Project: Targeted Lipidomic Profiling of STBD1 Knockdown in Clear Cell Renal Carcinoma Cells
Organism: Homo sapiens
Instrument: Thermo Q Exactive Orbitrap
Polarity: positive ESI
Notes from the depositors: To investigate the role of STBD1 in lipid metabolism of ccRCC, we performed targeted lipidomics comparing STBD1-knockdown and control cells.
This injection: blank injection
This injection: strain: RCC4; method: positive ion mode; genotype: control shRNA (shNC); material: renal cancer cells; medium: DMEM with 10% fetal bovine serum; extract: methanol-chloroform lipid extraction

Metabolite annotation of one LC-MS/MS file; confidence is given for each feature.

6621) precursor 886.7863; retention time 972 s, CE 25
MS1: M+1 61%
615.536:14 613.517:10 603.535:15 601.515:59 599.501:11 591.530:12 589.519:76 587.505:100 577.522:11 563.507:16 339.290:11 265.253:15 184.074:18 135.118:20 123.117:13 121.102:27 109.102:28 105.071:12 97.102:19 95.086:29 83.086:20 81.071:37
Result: triacylglycerol; TG 53:4; C56H100O6; [M+NH4]+. Sum composition; the individual chains are not resolved.
Annotated peaks: m/z 81.071 C6H9+ | m/z 83.086 C6H11+ | m/z 95.086 C7H11+ | m/z 97.102 C7H13+ | m/z 105.071 C8H9+ | m/z 109.102 C8H13+ | m/z 121.102 C9H13+ | m/z 123.117 C9H15+ | m/z 135.118 C10H15+ | m/z 265.253 C18H33O+ | m/z 563.507 C36H67O4+ | m/z 577.522 C37H69O4+ | m/z 587.505 C38H67O4+ | m/z 615.536 C40H71O4+

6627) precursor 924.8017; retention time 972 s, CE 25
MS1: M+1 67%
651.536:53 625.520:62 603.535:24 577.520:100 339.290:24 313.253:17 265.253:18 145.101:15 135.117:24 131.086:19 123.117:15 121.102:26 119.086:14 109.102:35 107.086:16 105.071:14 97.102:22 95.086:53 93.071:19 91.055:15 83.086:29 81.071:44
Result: [M+NH4]+ of TG 56:6, C59H102O6 (rule-based lipid annotation). Only the total of carbons and double bonds is known.
Annotated peaks: m/z 81.071 C6H9+ | m/z 83.086 C6H11+ | m/z 91.055 C7H7+ | m/z 93.071 C7H9+ | m/z 95.086 C7H11+ | m/z 97.102 C7H13+ | m/z 105.071 C8H9+ | m/z 107.086 C8H11+ | m/z 109.102 C8H13+ | m/z 119.086 C9H11+ | m/z 121.102 C9H13+ | m/z 123.117 C9H15+ | m/z 131.086 C10H11+ | m/z 135.117 C10H15+ | m/z 145.101 C11H13+ | m/z 339.290 C21H39O3+

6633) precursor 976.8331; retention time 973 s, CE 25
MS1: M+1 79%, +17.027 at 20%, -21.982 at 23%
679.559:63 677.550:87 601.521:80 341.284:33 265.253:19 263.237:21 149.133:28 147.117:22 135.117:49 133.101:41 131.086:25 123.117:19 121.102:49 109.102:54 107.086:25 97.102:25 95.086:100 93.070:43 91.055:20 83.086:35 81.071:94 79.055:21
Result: Composition C63H110NO6+; not identified further. Class: Glycerolipids. Confidence 0.99.
Annotated peaks: m/z 79.055 C6H7+ | m/z 81.071 C6H9+ | m/z 83.086 C6H11+ | m/z 91.055 C7H7+ | m/z 93.070 C7H9+ | m/z 95.086 C7H11+ | m/z 97.102 C7H13+ | m/z 107.086 C8H11+ | m/z 109.102 C8H13+ | m/z 121.102 C9H13+ | m/z 123.117 C9H15+ | m/z 131.086 C10H11+ | m/z 133.101 C10H13+ | m/z 135.117 C10H15+ | m/z 147.117 C11H15+ | m/z 149.133 C11H17+ | m/z 601.521 C39H69O4+ | m/z 679.559 C44H73NO4+•

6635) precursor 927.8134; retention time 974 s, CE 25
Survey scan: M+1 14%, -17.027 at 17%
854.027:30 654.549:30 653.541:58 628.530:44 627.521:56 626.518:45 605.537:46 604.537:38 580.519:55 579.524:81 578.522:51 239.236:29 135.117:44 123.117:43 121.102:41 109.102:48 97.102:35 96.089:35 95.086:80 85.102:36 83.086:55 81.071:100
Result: Composition C58H107N2O6+; not identified further. This ion alone may not settle the call. Confidence 0.97.
Annotated peaks: m/z 81.071 C6H9+ | m/z 83.086 C6H11+ | m/z 85.102 C6H13+ | m/z 95.086 C7H11+ | m/z 97.102 C7H13+ | m/z 109.102 C8H13+ | m/z 121.102 C9H13+ | m/z 123.117 C9H15+ | m/z 135.117 C10H15+ | m/z 626.518 C40H68NO4+ | m/z 653.541 C42H71NO4+• | m/z 654.549 C42H72NO4+

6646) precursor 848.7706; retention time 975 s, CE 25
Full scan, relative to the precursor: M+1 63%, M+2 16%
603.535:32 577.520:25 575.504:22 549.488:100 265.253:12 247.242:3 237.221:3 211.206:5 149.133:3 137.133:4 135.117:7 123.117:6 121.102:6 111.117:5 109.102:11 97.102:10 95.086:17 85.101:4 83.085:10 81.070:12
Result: triacylglycerol; TG 50:2; C53H98O6; [M+NH4]+.
Annotated peaks: m/z 81.070 C6H9+ | m/z 83.085 C6H11+ | m/z 85.101 C6H13+ | m/z 95.086 C7H11+ | m/z 97.102 C7H13+ | m/z 109.102 C8H13+ | m/z 111.117 C8H15+ | m/z 121.102 C9H13+ | m/z 123.117 C9H15+ | m/z 135.117 C10H15+ | m/z 137.133 C10H17+ | m/z 211.206 C14H27O+

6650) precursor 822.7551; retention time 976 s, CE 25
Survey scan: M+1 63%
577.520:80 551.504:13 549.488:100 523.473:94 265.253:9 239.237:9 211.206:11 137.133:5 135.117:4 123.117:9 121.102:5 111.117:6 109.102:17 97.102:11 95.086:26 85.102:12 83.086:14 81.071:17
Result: Lipid: TG 48:1 (C51H96O6, [M+NH4]+).
Annotated peaks: m/z 81.071 C6H9+ | m/z 83.086 C6H11+ | m/z 85.102 C6H13+ | m/z 95.086 C7H11+ | m/z 97.102 C7H13+ | m/z 109.102 C8H13+ | m/z 111.117 C8H15+ | m/z 121.102 C9H13+ | m/z 123.117 C9H15+ | m/z 135.117 C10H15+ | m/z 137.133 C10H17+ | m/z 211.206 C14H27O+ | m/z 239.237 C16H31O+

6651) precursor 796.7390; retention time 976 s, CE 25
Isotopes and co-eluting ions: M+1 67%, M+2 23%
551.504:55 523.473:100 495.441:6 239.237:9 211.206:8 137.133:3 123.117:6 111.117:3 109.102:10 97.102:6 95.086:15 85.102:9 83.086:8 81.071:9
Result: Lipid: TG 46:0 (C49H94O6, [M+NH4]+).
Annotated peaks: m/z 81.071 C6H9+ | m/z 83.086 C6H11+ | m/z 85.102 C6H13+ | m/z 95.086 C7H11+ | m/z 97.102 C7H13+ | m/z 109.102 C8H13+ | m/z 123.117 C9H15+ | m/z 211.206 C14H27O+

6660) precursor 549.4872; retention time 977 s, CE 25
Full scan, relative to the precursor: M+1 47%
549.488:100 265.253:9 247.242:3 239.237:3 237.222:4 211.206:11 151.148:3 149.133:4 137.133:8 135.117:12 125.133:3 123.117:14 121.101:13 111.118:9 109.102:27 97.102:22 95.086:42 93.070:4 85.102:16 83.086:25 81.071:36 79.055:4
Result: Ion C35H65O4+, likely [M+H-H2O]+ of C35H66O5; structure open. Class: Glycerolipids. Confidence 0.92.
Annotated peaks: m/z 79.055 C6H7+ | m/z 81.071 C6H9+ | m/z 83.086 C6H11+ | m/z 85.102 C6H13+ | m/z 93.070 C7H9+ | m/z 95.086 C7H11+ | m/z 97.102 C7H13+ | m/z 109.102 C8H13+ | m/z 111.118 C8H15+ | m/z 121.101 C9H13+ | m/z 123.117 C9H15+ | m/z 125.133 C9H17+ | m/z 135.117 C10H15+ | m/z 137.133 C10H17+ | m/z 149.133 C11H17+ | m/z 151.148 C11H19+ | m/z 211.206 C14H27O+ | m/z 237.222 C16H29O+ | m/z 549.488 C35H65O4+ (precursor)

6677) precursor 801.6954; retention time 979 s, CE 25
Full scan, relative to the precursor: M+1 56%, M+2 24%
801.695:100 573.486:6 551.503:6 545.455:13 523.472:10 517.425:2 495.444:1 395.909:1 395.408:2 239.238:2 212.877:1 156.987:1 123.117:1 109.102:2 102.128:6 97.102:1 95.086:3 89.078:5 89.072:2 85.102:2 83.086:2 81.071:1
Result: Ion C49H94NaO6+, likely [M+Na]+ of C49H94O6; structure open. Class: Glycerolipids. Confidence 0.93.
Annotated peaks: m/z 81.071 C6H9+ | m/z 83.086 C6H11+ | m/z 85.102 C6H13+ | m/z 95.086 C7H11+ | m/z 97.102 C7H13+ | m/z 109.102 C8H13+ | m/z 123.117 C9H15+ | m/z 239.238 C16H31O+ | m/z 495.444 C31H59O4+ | m/z 517.425 C31H58NaO4+ | m/z 523.472 C31H64NaO4+ | m/z 545.455 C33H62NaO4+ | m/z 551.503 C33H68NaO4+ | m/z 801.695 C49H94NaO6+ (precursor)

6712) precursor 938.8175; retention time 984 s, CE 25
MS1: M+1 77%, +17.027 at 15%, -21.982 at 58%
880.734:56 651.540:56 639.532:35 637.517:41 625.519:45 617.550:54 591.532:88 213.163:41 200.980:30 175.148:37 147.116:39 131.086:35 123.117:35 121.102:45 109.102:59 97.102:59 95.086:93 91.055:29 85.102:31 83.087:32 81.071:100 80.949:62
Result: Ion C60H108NO6+, likely [M+NH4]+ of C60H104O6; structure open. Class: Glycerolipids. Confidence 0.98.
Annotated peaks: m/z 81.071 C6H9+ | m/z 83.087 C6H11+ | m/z 85.102 C6H13+ | m/z 91.055 C7H7+ | m/z 95.086 C7H11+ | m/z 97.102 C7H13+ | m/z 109.102 C8H13+ | m/z 121.102 C9H13+ | m/z 123.117 C9H15+ | m/z 131.086 C10H11+ | m/z 651.540 C43H71O4+

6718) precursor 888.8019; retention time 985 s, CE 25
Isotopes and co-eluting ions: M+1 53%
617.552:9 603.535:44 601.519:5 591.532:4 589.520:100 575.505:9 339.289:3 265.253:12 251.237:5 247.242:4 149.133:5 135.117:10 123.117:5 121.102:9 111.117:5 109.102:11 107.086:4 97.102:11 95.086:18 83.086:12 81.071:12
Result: triacylglycerol; TG 53:3; C56H102O6; [M+NH4]+.
Annotated peaks: m/z 81.071 C6H9+ | m/z 83.086 C6H11+ | m/z 95.086 C7H11+ | m/z 97.102 C7H13+ | m/z 109.102 C8H13+ | m/z 111.117 C8H15+ | m/z 121.102 C9H13+ | m/z 123.117 C9H15+ | m/z 135.117 C10H15+ | m/z 149.133 C11H17+ | m/z 575.505 C37H67O4+ | m/z 617.552 C40H73O4+

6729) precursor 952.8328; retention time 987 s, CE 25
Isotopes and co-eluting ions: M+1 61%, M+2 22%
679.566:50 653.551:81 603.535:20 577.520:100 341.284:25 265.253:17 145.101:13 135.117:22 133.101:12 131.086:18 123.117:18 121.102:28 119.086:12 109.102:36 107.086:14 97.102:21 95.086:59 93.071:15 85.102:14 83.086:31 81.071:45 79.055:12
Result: [M+NH4]+ of TG 58:6, C61H106O6 (rule-based lipid annotation). Only the total of carbons and double bonds is known.
Annotated peaks: m/z 79.055 C6H7+ | m/z 81.071 C6H9+ | m/z 83.086 C6H11+ | m/z 85.102 C6H13+ | m/z 93.071 C7H9+ | m/z 95.086 C7H11+ | m/z 97.102 C7H13+ | m/z 107.086 C8H11+ | m/z 109.102 C8H13+ | m/z 119.086 C9H11+ | m/z 121.102 C9H13+ | m/z 123.117 C9H15+ | m/z 131.086 C10H11+ | m/z 133.101 C10H13+ | m/z 135.117 C10H15+ | m/z 145.101 C11H13+

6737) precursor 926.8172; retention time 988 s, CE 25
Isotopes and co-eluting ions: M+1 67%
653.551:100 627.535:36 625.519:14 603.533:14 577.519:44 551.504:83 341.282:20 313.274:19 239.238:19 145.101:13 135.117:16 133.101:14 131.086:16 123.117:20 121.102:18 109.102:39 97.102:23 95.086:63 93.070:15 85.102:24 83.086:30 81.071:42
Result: [M+NH4]+ of TG 56:5, C59H104O6 (rule-based lipid annotation).
Annotated peaks: m/z 81.071 C6H9+ | m/z 83.086 C6H11+ | m/z 85.102 C6H13+ | m/z 93.070 C7H9+ | m/z 95.086 C7H11+ | m/z 97.102 C7H13+ | m/z 109.102 C8H13+ | m/z 121.102 C9H13+ | m/z 123.117 C9H15+ | m/z 131.086 C10H11+ | m/z 133.101 C10H13+ | m/z 135.117 C10H15+ | m/z 145.101 C11H13+ | m/z 239.238 C16H31O+ | m/z 313.274 C19H37O3+

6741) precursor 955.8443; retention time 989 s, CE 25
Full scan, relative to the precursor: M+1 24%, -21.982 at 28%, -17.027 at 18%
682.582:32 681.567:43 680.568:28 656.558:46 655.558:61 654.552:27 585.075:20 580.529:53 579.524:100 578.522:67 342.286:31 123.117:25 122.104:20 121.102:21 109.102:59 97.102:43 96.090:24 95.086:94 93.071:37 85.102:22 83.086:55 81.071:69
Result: Composition C60H111N2O6+; not identified further. This ion alone may not settle the call. Confidence 0.96.
Annotated peaks: m/z 81.071 C6H9+ | m/z 83.086 C6H11+ | m/z 85.102 C6H13+ | m/z 93.071 C7H9+ | m/z 95.086 C7H11+ | m/z 97.102 C7H13+ | m/z 109.102 C8H13+ | m/z 121.102 C9H13+ | m/z 123.117 C9H15+ | m/z 578.522 C39H66N2O+• | m/z 655.558 C42H73NO4+• | m/z 682.582 C44H76NO4+

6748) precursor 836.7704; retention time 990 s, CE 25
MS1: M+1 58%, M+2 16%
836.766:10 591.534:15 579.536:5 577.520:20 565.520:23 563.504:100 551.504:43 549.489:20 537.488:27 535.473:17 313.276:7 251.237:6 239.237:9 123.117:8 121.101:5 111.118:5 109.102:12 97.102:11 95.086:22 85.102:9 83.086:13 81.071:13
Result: [M+NH4]+ of TG 49:1, C52H98O6 (rule-based lipid annotation).
Annotated peaks: m/z 81.071 C6H9+ | m/z 83.086 C6H11+ | m/z 85.102 C6H13+ | m/z 95.086 C7H11+ | m/z 97.102 C7H13+ | m/z 109.102 C8H13+ | m/z 111.118 C8H15+ | m/z 121.101 C9H13+ | m/z 123.117 C9H15+ | m/z 239.237 C16H31O+ | m/z 313.276 C19H37O3+ | m/z 535.473 C34H63O4+ | m/z 549.489 C35H65O4+ | m/z 565.520 C36H69O4+ | m/z 577.520 C37H69O4+ | m/z 579.536 C37H71O4+ | m/z 836.766 C52H102NO6+ (precursor)

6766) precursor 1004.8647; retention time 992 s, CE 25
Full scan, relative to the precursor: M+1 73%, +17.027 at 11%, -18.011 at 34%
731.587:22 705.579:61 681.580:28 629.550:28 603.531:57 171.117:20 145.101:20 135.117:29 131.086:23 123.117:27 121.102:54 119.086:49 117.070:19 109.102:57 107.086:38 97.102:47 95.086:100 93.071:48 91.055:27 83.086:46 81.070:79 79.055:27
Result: Composition C65H114NO6+; not identified further. Confidence 0.97.
Annotated peaks: m/z 79.055 C6H7+ | m/z 81.070 C6H9+ | m/z 83.086 C6H11+ | m/z 91.055 C7H7+ | m/z 93.071 C7H9+ | m/z 95.086 C7H11+ | m/z 97.102 C7H13+ | m/z 107.086 C8H11+ | m/z 109.102 C8H13+ | m/z 117.070 C9H9+ | m/z 119.086 C9H11+ | m/z 121.102 C9H13+ | m/z 123.117 C9H15+ | m/z 131.086 C10H11+ | m/z 135.117 C10H15+ | m/z 145.101 C11H13+ | m/z 171.117 C13H15+ | m/z 731.587 C48H77NO4+•

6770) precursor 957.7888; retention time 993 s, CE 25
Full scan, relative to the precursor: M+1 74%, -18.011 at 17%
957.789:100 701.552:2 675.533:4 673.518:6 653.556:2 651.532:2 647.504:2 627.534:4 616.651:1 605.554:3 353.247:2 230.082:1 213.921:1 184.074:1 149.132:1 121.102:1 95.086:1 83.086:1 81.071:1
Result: Ion C61H106NaO6+, likely [M+Na]+ of C61H106O6; structure open. Class: Glycerolipids. Confidence 0.97.
Annotated peaks: m/z 81.071 C6H9+ | m/z 83.086 C6H11+ | m/z 95.086 C7H11+ | m/z 121.102 C9H13+ | m/z 184.074 C9H12O4+• | m/z 353.247 C22H34NaO2+ | m/z 605.554 C39H73O4+ | m/z 627.534 C39H72NaO4+ | m/z 647.504 C41H68NaO4+ | m/z 653.556 C43H73O4+ | m/z 673.518 C43H70NaO4+ | m/z 701.552 C45H74NaO4+ | m/z 957.789 C61H106NaO6+ (precursor)

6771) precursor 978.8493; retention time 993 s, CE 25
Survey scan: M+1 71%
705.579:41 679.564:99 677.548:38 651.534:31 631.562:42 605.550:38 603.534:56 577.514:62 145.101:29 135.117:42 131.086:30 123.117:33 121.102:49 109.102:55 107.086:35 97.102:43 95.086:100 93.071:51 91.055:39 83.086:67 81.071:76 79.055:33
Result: Composition C63H112NO6+; not identified further. Confidence 1.00.
Annotated peaks: m/z 79.055 C6H7+ | m/z 81.071 C6H9+ | m/z 83.086 C6H11+ | m/z 91.055 C7H7+ | m/z 93.071 C7H9+ | m/z 95.086 C7H11+ | m/z 97.102 C7H13+ | m/z 107.086 C8H11+ | m/z 109.102 C8H13+ | m/z 121.102 C9H13+ | m/z 123.117 C9H15+ | m/z 131.086 C10H11+ | m/z 135.117 C10H15+ | m/z 145.101 C11H13+

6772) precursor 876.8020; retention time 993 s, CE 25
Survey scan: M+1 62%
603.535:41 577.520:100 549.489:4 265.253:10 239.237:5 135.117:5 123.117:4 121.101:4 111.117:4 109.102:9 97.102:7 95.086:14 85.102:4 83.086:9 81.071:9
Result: [M+NH4]+ of TG 52:2, C55H102O6 (rule-based lipid annotation).
Annotated peaks: m/z 81.071 C6H9+ | m/z 83.086 C6H11+ | m/z 95.086 C7H11+ | m/z 97.102 C7H13+ | m/z 109.102 C8H13+ | m/z 121.101 C9H13+ | m/z 123.117 C9H15+ | m/z 135.117 C10H15+ | m/z 549.489 C35H65O4+

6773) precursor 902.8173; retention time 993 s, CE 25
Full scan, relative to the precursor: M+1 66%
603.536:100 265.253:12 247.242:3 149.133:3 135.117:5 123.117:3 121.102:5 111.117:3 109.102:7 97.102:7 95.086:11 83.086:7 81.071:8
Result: Level 3: TG 54:3 | C57H104O6 | [M+NH4]+. Sum composition; the individual chains are not resolved.
Annotated peaks: m/z 81.071 C6H9+ | m/z 83.086 C6H11+ | m/z 95.086 C7H11+ | m/z 97.102 C7H13+ | m/z 109.102 C8H13+ | m/z 121.102 C9H13+ | m/z 135.117 C10H15+

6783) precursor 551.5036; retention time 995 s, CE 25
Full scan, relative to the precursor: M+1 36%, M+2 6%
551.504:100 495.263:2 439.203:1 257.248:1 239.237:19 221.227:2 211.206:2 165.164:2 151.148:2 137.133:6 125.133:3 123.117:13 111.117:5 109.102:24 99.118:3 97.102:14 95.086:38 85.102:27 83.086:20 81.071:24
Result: Composition C35H67O4+; not identified further. Class: Glycerolipids. Confidence 1.00.
Annotated peaks: m/z 81.071 C6H9+ | m/z 83.086 C6H11+ | m/z 85.102 C6H13+ | m/z 95.086 C7H11+ | m/z 97.102 C7H13+ | m/z 99.118 C7H15+ | m/z 109.102 C8H13+ | m/z 111.117 C8H15+ | m/z 123.117 C9H15+ | m/z 125.133 C9H17+ | m/z 137.133 C10H17+ | m/z 151.148 C11H19+ | m/z 165.164 C12H21+ | m/z 211.206 C14H27O+ | m/z 221.227 C16H29+ | m/z 551.504 C35H67O4+ (precursor)

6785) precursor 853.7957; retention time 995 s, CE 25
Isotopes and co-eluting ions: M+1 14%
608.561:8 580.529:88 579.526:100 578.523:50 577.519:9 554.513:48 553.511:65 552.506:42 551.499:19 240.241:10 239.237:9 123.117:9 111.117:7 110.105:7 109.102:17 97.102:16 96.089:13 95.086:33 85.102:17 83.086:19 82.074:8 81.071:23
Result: Composition C52H105N2O6+; not identified further. This ion alone may not settle the call. Confidence 0.92.
Annotated peaks: m/z 81.071 C6H9+ | m/z 83.086 C6H11+ | m/z 85.102 C6H13+ | m/z 95.086 C7H11+ | m/z 97.102 C7H13+ | m/z 109.102 C8H13+ | m/z 111.117 C8H15+ | m/z 123.117 C9H15+ | m/z 239.237 C16H31O+ | m/z 577.519 C32H69N2O6+

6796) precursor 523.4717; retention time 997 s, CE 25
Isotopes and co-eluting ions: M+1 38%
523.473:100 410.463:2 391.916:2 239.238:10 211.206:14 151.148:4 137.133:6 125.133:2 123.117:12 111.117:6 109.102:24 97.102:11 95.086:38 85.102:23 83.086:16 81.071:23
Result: Ion formula probably C33H63O4+. Confidence 0.66.
Annotated peaks: m/z 81.071 C6H9+ | m/z 83.086 C6H11+ | m/z 85.102 C6H13+ | m/z 95.086 C7H11+ | m/z 97.102 C7H13+ | m/z 109.102 C8H13+ | m/z 111.117 C8H15+ | m/z 123.117 C9H15+ | m/z 125.133 C9H17+ | m/z 137.133 C10H17+ | m/z 151.148 C11H19+ | m/z 239.238 C16H31O+ | m/z 523.473 C33H63O4+ (precursor)

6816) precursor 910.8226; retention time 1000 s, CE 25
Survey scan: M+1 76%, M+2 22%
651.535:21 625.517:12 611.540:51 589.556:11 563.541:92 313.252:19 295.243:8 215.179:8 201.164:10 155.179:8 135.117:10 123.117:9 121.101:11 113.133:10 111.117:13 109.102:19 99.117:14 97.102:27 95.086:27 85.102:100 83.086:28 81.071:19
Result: Ion C59H108NO5+, likely [M+NH4]+ of C59H104O5; structure open. Class: Glycerolipids. Confidence 0.98.
Annotated peaks: m/z 81.071 C6H9+ | m/z 83.086 C6H11+ | m/z 85.102 C6H13+ | m/z 95.086 C7H11+ | m/z 97.102 C7H13+ | m/z 99.117 C7H15+ | m/z 109.102 C8H13+ | m/z 111.117 C8H15+ | m/z 113.133 C8H17+ | m/z 121.101 C9H13+ | m/z 123.117 C9H15+ | m/z 135.117 C10H15+ | m/z 155.179 C11H23+ | m/z 201.164 C15H21+ | m/z 295.243 C22H31+ | m/z 563.541 C37H71O3+

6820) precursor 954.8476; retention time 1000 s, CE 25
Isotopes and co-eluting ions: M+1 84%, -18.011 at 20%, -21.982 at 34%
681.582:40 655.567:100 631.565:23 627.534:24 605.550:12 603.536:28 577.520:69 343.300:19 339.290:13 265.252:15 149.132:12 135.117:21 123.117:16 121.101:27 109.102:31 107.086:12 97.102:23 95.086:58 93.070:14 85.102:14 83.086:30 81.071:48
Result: Level 3: TG 58:5 | C61H108O6 | [M+NH4]+.
Annotated peaks: m/z 81.071 C6H9+ | m/z 83.086 C6H11+ | m/z 85.102 C6H13+ | m/z 93.070 C7H9+ | m/z 95.086 C7H11+ | m/z 97.102 C7H13+ | m/z 107.086 C8H11+ | m/z 109.102 C8H13+ | m/z 121.101 C9H13+ | m/z 123.117 C9H15+ | m/z 135.117 C10H15+ | m/z 339.290 C21H39O3+ | m/z 343.300 C24H39O+ | m/z 577.520 C37H69O4+ | m/z 603.536 C39H71O4+
